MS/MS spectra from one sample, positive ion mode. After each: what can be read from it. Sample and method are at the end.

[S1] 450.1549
peakList = [(450.154, 100, "C25H24NO7+ (precursor)"), (180.102, 98, "C10H14NO2+"), (406.164, 25, "C24H24NO5+"), (151.039, 21, "C8H7O3+"), (432.144, 19, "C25H22NO6+"), (86.096, 15, "C5H12N+"), (265.086, 14, "C17H13O3+"), (305.186, 13), (224.071, 11, "C14H10NO2+"), (137.060, 10, "C8H9O2+"), (120.081, 9, "C8H10N+"), (237.091, 9, "C16H13O2+"), (407.168, 8), (256.096, 8, "C15H14NO3+")]
Annotation: Likely formula C25H23NO7 ([M+H]+, ion C25H24NO7+). Retention 2.9 min.

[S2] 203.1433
peakList = [(159.117, 100, "C12H15+"), (119.086, 88, "C9H11+"), (203.143, 19, "C14H19O+ (precursor)"), (160.120, 15), (120.089, 8), (107.086, 4, "C8H11+"), (157.101, 4, "C12H13+")]
Annotation: Ion formula C14H19O+; adduct and structure open. Retention 2.8 min.

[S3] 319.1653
peakList = [(319.165, 100, "C17H23N2O4+ (precursor)"), (301.155, 52, "C17H21N2O3+"), (121.065, 37, "C8H9O+"), (124.076, 31, "C7H10NO+"), (196.097, 25, "C10H14NO3+"), (150.091, 24, "C9H12NO+"), (195.089, 22, "C10H13NO3+•"), (257.165, 22, "C16H21N2O+"), (178.086, 17, "C10H12NO2+"), (95.049, 16, "C6H7O+"), (86.096, 15, "C5H12N+"), (159.092, 13, "C10H11N2+"), (230.081, 11, "C13H12NO3+"), (302.156, 10)]
Annotation: Best ion formula, uncertain: C17H23N2O4+. Retention 2.9 min.

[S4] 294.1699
peakList = [(102.091, 100, "C5H12NO+"), (294.170, 64, "C16H24NO4+ (precursor)"), (84.081, 43, "C5H10N+"), (195.092, 33), (152.071, 26, "C8H10NO2+"), (126.091, 21, "C7H12NO+"), (149.060, 16, "C9H9O2+"), (194.118, 15, "C11H16NO2+"), (55.055, 15, "C4H7+"), (182.079, 15), (241.143, 15, "C13H21O4+"), (101.060, 12, "C5H9O2+"), (86.096, 11, "C5H12N+"), (72.081, 8, "C4H10N+")]
Annotation: Ion formula C16H24NO4+; adduct and structure open. Retention 2.9 min.

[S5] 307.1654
peakList = [(164.071, 100, "C9H10NO2+"), (138.092, 30, "C8H12NO+"), (182.081, 25, "C9H12NO3+"), (152.071, 17, "C8H10NO2+"), (165.074, 10), (136.076, 10, "C8H10NO+"), (170.081, 5, "C8H12NO3+"), (126.091, 5, "C7H12NO+"), (307.165, 4, "C16H23N2O4+ (precursor)")]
Annotation: Ion formula C16H23N2O4+; adduct and structure open. Retention 2.8 min.

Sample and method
Species: Homo sapiens
Instrument: Q Exactive
Study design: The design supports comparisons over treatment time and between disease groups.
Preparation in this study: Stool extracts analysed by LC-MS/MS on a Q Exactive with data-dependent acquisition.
Run details: material: feces; clinical group: Crohn's disease; time: week 4
Dataset: Untargeted Metabolomics Samples UCSD
Repository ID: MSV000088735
